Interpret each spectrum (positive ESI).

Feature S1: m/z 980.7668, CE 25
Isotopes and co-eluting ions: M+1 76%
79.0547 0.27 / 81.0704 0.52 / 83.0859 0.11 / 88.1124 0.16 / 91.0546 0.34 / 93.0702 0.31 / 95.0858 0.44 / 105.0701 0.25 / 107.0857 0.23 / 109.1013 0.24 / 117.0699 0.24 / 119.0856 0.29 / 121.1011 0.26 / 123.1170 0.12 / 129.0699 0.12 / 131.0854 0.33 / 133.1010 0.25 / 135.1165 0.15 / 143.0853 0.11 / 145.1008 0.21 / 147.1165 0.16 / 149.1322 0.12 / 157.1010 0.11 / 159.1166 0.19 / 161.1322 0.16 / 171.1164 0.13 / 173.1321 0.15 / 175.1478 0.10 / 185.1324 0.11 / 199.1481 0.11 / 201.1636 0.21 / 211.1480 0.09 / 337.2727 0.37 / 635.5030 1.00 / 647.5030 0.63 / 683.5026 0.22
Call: Composition C64H102NO6+; not identified further. Class: Glycerolipids. Observed at 15.1 min.
Fragment ions: 683.5026 C46H67O4+; 647.5030 C43H67O4+; 635.5030 C42H67O4+; 211.1480 C16H19+; 201.1636 C15H21+; 199.1481 C15H19+; 185.1324 C14H17+; 175.1478 C13H19+; 173.1321 C13H17+; 171.1164 C13H15+; 161.1322 C12H17+; 159.1166 C12H15+; 157.1010 C12H13+; 149.1322 C11H17+; 147.1165 C11H15+; 145.1008 C11H13+; 143.0853 C11H11+; 135.1165 C10H15+; 133.1010 C10H13+; 131.0854 C10H11+; 129.0699 C10H9+; 123.1170 C9H15+; 121.1011 C9H13+; 119.0856 C9H11+; 117.0699 C9H9+; 109.1013 C8H13+; 107.0857 C8H11+; 105.0701 C8H9+; 95.0858 C7H11+; 93.0702 C7H9+; 91.0546 C7H7+; 83.0859 C6H11+; 81.0704 C6H9+; 79.0547 C6H7+

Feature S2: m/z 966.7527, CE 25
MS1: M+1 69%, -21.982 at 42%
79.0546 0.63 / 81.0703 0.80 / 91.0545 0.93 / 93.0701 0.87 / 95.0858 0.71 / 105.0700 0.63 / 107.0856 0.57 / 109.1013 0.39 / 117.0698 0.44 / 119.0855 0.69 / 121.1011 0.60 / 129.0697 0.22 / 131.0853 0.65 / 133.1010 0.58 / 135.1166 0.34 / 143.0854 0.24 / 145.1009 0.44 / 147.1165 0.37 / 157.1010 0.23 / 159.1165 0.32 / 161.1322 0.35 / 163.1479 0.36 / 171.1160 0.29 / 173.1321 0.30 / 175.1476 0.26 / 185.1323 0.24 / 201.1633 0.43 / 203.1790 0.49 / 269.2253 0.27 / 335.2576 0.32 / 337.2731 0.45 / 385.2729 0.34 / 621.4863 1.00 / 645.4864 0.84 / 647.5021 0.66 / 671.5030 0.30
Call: Composition C61H101NNaO6+; not identified further. Another ion of the same compound would help confirm this. Observed at 14.9 min.
Fragment ions: 203.1790 C15H23+; 201.1633 C15H21+; 185.1323 C14H17+; 175.1476 C13H19+; 173.1321 C13H17+; 163.1479 C12H19+; 161.1322 C12H17+; 159.1165 C12H15+; 157.1010 C12H13+; 147.1165 C11H15+; 145.1009 C11H13+; 143.0854 C11H11+; 135.1166 C10H15+; 133.1010 C10H13+; 131.0853 C10H11+; 129.0697 C10H9+; 121.1011 C9H13+; 119.0855 C9H11+; 117.0698 C9H9+; 109.1013 C8H13+; 107.0856 C8H11+; 105.0700 C8H9+; 95.0858 C7H11+; 93.0701 C7H9+; 91.0545 C7H7+; 81.0703 C6H9+; 79.0546 C6H7+

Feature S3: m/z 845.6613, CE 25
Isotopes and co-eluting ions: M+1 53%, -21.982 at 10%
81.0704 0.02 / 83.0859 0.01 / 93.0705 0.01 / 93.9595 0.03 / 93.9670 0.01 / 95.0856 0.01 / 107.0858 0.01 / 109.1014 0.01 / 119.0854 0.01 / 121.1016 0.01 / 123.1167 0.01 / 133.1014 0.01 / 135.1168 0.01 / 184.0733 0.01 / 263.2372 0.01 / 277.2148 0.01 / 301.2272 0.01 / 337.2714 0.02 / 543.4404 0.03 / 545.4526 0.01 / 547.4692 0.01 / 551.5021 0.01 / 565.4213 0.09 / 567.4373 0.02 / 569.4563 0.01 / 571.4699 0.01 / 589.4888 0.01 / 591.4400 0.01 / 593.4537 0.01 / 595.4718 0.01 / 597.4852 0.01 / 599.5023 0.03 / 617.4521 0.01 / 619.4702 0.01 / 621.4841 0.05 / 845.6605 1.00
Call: Ion formula probably C53H90NaO6+. Observed at 14.9 min.
Fragment ions: 845.6605 C53H90NaO6+ precursor; 621.4841 C39H66NaO4+; 619.4702 C39H64NaO4+; 597.4852 C37H66NaO4+; 593.4537 C37H62NaO4+; 571.4699 C35H64NaO4+; 567.4373 C35H60NaO4+; 565.4213 C35H58NaO4+; 547.4692 C33H64NaO4+; 545.4526 C33H62NaO4+; 337.2714 C19H38NaO3+; 277.2148 C16H30NaO2+; 263.2372 C18H31O+; 135.1168 C10H15+; 133.1014 C10H13+; 123.1167 C9H15+; 121.1016 C9H13+; 119.0854 C9H11+; 109.1014 C8H13+; 107.0858 C8H11+; 95.0856 C7H11+; 93.0705 C7H9+; 83.0859 C6H11+; 81.0704 C6H9+

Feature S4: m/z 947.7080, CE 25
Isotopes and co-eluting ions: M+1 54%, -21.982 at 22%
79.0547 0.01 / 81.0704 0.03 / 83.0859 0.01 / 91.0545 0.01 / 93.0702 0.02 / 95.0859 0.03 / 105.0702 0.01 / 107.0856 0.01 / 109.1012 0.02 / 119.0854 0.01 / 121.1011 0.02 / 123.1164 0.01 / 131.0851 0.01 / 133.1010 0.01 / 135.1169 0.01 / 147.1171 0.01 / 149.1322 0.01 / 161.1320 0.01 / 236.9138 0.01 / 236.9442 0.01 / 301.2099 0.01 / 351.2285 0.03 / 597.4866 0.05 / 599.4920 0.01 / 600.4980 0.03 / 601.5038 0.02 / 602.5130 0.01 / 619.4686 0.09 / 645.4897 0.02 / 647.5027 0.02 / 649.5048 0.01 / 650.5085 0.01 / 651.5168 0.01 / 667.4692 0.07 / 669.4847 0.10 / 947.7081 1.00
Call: Ion formula probably C61H96NaO6+. Observed at 15.1 min.
Fragment ions: 947.7081 C61H96NaO6+ precursor; 669.4847 C43H66NaO4+; 667.4692 C43H64NaO4+; 651.5168 C46H67O2+; 619.4686 C39H64NaO4+; 351.2285 C22H32NaO2+; 161.1320 C12H17+; 149.1322 C11H17+; 147.1171 C11H15+; 135.1169 C10H15+; 133.1010 C10H13+; 131.0851 C10H11+; 123.1164 C9H15+; 121.1011 C9H13+; 119.0854 C9H11+; 109.1012 C8H13+; 107.0856 C8H11+; 105.0702 C8H9+; 95.0859 C7H11+; 93.0702 C7H9+; 91.0545 C7H7+; 83.0859 C6H11+; 81.0704 C6H9+; 79.0547 C6H7+

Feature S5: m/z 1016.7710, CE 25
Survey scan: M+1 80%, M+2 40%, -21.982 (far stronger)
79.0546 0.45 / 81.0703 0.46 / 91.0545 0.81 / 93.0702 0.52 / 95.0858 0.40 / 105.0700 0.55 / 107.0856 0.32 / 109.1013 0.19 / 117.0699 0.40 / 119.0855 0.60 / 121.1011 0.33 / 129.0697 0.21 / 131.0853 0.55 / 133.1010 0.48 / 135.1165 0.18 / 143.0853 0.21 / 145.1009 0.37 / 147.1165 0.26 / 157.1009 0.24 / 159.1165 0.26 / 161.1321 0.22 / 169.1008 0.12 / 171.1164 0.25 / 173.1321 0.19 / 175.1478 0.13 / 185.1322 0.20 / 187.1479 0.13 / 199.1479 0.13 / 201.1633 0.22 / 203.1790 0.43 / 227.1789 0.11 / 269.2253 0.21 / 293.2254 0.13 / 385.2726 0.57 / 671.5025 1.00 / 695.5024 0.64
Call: C67H102NO6+; most likely C67H98O6 as [M+NH4]+. No structure assigned. Class: Glycerolipids. Observed at 14.9 min.
Fragment ions: 695.5024 C47H67O4+; 671.5025 C45H67O4+; 227.1789 C17H23+; 203.1790 C15H23+; 201.1633 C15H21+; 199.1479 C15H19+; 187.1479 C14H19+; 185.1322 C14H17+; 175.1478 C13H19+; 173.1321 C13H17+; 171.1164 C13H15+; 169.1008 C13H13+; 161.1321 C12H17+; 159.1165 C12H15+; 157.1009 C12H13+; 147.1165 C11H15+; 145.1009 C11H13+; 143.0853 C11H11+; 135.1165 C10H15+; 133.1010 C10H13+; 131.0853 C10H11+; 129.0697 C10H9+; 121.1011 C9H13+; 119.0855 C9H11+; 117.0699 C9H9+; 109.1013 C8H13+; 107.0856 C8H11+; 105.0700 C8H9+; 95.0858 C7H11+; 93.0702 C7H9+; 91.0545 C7H7+; 81.0703 C6H9+; 79.0546 C6H7+

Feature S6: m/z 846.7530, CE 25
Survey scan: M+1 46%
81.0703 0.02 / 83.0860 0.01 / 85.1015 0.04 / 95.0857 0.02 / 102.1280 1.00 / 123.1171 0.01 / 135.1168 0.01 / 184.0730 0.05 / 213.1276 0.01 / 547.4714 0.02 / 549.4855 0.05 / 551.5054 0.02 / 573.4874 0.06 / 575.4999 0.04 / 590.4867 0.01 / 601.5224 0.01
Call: Composition C53H100NO6+; not identified further. Class: Glycerolipids. Observed at 14.7 min.
Fragment ions: 573.4874 C37H65O4+

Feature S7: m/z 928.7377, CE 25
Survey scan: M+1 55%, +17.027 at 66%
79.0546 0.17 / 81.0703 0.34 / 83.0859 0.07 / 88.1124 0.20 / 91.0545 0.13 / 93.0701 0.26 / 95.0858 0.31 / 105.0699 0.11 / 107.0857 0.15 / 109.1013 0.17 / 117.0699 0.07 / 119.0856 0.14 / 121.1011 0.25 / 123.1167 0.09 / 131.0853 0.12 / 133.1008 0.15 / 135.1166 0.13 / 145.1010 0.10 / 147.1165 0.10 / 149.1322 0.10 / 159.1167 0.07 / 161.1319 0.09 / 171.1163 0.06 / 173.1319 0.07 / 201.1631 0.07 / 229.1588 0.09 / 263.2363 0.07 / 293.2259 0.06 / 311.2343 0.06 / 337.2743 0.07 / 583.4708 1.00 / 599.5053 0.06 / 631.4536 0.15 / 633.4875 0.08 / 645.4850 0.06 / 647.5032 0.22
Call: Composition C60H98NO6+; not identified further. Class: Glycerolipids. Observed at 14.7 min.
Fragment ions: 647.5032 C43H67O4+; 633.4875 C42H65O4+; 599.5053 C39H67O4+; 583.4708 C38H63O4+; 337.2743 C21H37O3+; 293.2259 C22H29+; 263.2363 C18H31O+; 229.1588 C16H21O+; 173.1319 C13H17+; 171.1163 C13H15+; 161.1319 C12H17+; 159.1167 C12H15+; 149.1322 C11H17+; 147.1165 C11H15+; 145.1010 C11H13+; 135.1166 C10H15+; 133.1008 C10H13+; 131.0853 C10H11+; 123.1167 C9H15+; 121.1011 C9H13+; 119.0856 C9H11+; 117.0699 C9H9+; 109.1013 C8H13+; 107.0857 C8H11+; 105.0699 C8H9+; 95.0858 C7H11+; 93.0701 C7H9+; 91.0545 C7H7+; 83.0859 C6H11+; 81.0703 C6H9+; 79.0546 C6H7+

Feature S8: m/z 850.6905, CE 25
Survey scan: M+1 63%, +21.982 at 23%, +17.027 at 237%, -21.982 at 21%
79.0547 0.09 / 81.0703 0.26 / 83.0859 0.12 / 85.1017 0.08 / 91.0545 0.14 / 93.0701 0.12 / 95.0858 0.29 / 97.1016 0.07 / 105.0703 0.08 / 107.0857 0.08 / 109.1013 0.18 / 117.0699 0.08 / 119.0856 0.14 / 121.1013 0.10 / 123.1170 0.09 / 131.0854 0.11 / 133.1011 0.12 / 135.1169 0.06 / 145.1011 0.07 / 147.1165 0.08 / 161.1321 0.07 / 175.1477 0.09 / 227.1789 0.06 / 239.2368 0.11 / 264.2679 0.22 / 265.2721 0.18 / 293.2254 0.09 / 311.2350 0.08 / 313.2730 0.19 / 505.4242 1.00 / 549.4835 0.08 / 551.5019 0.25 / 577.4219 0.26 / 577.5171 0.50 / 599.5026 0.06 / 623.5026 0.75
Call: triacylglycerol; TG 51:8; C54H88O6; [M+NH4]+. Observed at 14.8 min.
Fragment ions: 623.5026 C41H67O4+; 599.5026 C39H67O4+; 505.4242 C32H57O4+; 313.2730 C19H37O3+; 239.2368 C16H31O+; 227.1789 C17H23+; 175.1477 C13H19+; 161.1321 C12H17+; 147.1165 C11H15+; 145.1011 C11H13+; 135.1169 C10H15+; 133.1011 C10H13+; 131.0854 C10H11+; 123.1170 C9H15+; 121.1013 C9H13+; 119.0856 C9H11+; 117.0699 C9H9+; 109.1013 C8H13+; 107.0857 C8H11+; 105.0703 C8H9+; 97.1016 C7H13+; 95.0858 C7H11+; 93.0701 C7H9+; 91.0545 C7H7+; 85.1017 C6H13+; 83.0859 C6H11+; 81.0703 C6H9+; 79.0547 C6H7+

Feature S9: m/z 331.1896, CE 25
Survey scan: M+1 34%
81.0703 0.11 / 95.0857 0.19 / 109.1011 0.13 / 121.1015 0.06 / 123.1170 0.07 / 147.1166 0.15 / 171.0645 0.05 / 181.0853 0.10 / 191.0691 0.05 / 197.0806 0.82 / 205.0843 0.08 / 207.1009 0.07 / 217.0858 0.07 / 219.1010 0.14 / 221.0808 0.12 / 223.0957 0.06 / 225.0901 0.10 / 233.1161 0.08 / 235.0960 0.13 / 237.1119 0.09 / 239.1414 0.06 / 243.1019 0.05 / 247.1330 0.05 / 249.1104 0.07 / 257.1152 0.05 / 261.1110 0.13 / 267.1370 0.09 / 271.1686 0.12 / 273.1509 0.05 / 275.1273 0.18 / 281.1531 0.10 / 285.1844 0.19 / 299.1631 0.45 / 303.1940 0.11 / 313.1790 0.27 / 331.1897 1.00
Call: Composition C20H27O4+; not identified further. Observed at 14.6 min.
Fragment ions: 331.1897 C20H27O4+ precursor; 285.1844 C19H25O2+ (CH2O2 lost); 281.1531 C19H21O2+ (CH6O2 lost); 275.1273 C16H19O4+ (C4H8 lost); 271.1686 C18H23O2+ (C2H4O2 lost); 247.1330 C15H19O3+ (C5H8O lost); 243.1019 C15H15O3+ (C5H12O lost); 237.1119 C13H17O4+ (C7H10 lost); 235.0960 C13H15O4+ (C7H12 lost); 221.0808 C12H13O4+ (C8H14 lost); 217.0858 C13H13O3+ (C7H14O lost); 197.0806 C10H13O4+ (C10H14 lost); 181.0853 C10H13O3+ (C10H14O lost); 147.1166 C11H15+ (C9H12O4 lost); 123.1170 C9H15+; 121.1015 C9H13+; 109.1011 C8H13+; 95.0857 C7H11+; 81.0703 C6H9+

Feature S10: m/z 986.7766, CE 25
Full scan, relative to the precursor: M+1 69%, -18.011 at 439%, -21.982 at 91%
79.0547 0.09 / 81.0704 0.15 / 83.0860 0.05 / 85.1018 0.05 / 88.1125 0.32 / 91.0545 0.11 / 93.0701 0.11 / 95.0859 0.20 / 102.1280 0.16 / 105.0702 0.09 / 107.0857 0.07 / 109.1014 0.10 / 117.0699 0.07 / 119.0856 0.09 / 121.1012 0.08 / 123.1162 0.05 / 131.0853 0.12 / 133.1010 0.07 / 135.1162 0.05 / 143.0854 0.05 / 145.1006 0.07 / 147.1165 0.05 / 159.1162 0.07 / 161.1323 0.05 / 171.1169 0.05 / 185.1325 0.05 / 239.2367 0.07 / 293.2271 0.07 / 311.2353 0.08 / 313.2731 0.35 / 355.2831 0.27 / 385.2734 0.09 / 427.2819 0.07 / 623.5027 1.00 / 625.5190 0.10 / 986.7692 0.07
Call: Ion formula probably C63H104NO7+. Another ion of the same compound would help confirm this. Observed at 14.7 min.
Fragment ions: 625.5190 C41H69O4+; 623.5027 C41H67O4+; 385.2734 C25H37O3+; 313.2731 C19H37O3+; 293.2271 C22H29+; 239.2367 C16H31O+; 185.1325 C14H17+; 171.1169 C13H15+; 161.1323 C12H17+; 147.1165 C11H15+; 145.1006 C11H13+; 143.0854 C11H11+; 135.1162 C10H15+; 133.1010 C10H13+; 131.0853 C10H11+; 123.1162 C9H15+; 121.1012 C9H13+; 119.0856 C9H11+; 117.0699 C9H9+; 109.1014 C8H13+; 107.0857 C8H11+; 105.0702 C8H9+; 102.1280 C6H16N+; 95.0859 C7H11+; 93.0701 C7H9+; 91.0545 C7H7+; 88.1125 C5H14N+; 85.1018 C6H13+; 83.0860 C6H11+; 81.0704 C6H9+; 79.0547 C6H7+

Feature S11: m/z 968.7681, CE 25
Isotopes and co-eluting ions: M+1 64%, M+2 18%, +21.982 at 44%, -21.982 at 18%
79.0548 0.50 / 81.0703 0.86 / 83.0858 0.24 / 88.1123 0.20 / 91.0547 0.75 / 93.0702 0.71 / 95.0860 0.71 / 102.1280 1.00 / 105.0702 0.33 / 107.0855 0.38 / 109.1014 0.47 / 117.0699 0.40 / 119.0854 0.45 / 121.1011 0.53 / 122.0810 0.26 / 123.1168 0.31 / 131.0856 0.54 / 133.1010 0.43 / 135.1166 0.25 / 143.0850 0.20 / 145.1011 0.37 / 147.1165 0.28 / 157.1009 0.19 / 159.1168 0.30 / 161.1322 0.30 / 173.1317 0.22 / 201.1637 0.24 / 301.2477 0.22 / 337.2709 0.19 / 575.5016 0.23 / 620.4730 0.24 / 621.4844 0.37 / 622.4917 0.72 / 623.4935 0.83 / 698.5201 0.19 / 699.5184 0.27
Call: Composition C63H102NO6+; not identified further. Class: Glycerolipids. Observed at 14.8 min.
Fragment ions: 623.4935 C40H65NO4+•; 201.1637 C15H21+; 161.1322 C12H17+; 159.1168 C12H15+; 157.1009 C12H13+; 147.1165 C11H15+; 145.1011 C11H13+; 143.0850 C11H11+; 135.1166 C10H15+; 133.1010 C10H13+; 131.0856 C10H11+; 123.1168 C9H15+; 121.1011 C9H13+; 119.0854 C9H11+; 117.0699 C9H9+; 109.1014 C8H13+; 107.0855 C8H11+; 105.0702 C8H9+; 95.0860 C7H11+; 93.0702 C7H9+; 91.0547 C7H7+; 83.0858 C6H11+; 81.0703 C6H9+; 79.0548 C6H7+

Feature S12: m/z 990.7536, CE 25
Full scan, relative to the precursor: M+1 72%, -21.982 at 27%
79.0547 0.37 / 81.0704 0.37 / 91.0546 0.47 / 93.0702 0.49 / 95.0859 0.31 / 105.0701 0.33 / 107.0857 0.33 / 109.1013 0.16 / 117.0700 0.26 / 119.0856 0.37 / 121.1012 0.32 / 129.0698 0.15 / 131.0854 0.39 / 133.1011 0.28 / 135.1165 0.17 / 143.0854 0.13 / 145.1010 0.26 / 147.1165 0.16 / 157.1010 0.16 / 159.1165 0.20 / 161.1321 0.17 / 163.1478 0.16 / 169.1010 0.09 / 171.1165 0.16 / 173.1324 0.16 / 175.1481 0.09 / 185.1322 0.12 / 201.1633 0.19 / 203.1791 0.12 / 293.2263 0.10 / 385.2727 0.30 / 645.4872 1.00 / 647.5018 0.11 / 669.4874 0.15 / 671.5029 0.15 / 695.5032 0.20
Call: Composition C63H101NNaO6+; not identified further. Another ion of the same compound would help confirm this. Observed at 14.7 min.
Fragment ions: 293.2263 C22H29+; 203.1791 C15H23+; 201.1633 C15H21+; 185.1322 C14H17+; 175.1481 C13H19+; 173.1324 C13H17+; 171.1165 C13H15+; 169.1010 C13H13+; 163.1478 C12H19+; 161.1321 C12H17+; 159.1165 C12H15+; 157.1010 C12H13+; 147.1165 C11H15+; 145.1010 C11H13+; 143.0854 C11H11+; 135.1165 C10H15+; 133.1011 C10H13+; 131.0854 C10H11+; 129.0698 C10H9+; 121.1012 C9H13+; 119.0856 C9H11+; 117.0700 C9H9+; 109.1013 C8H13+; 107.0857 C8H11+; 105.0701 C8H9+; 95.0859 C7H11+; 93.0702 C7H9+; 91.0546 C7H7+; 81.0704 C6H9+; 79.0547 C6H7+

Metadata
Organism: Mus musculus
Instrument: Thermo Q Exactive Plus Orbitrap
Study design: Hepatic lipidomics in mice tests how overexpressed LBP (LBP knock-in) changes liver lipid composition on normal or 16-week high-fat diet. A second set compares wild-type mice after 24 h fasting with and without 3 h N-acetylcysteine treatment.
Genotype: wild type
Material: liver
Method: positive mode, reversed phase C18
Treatment: 24 h fasting, no NAC
Dataset: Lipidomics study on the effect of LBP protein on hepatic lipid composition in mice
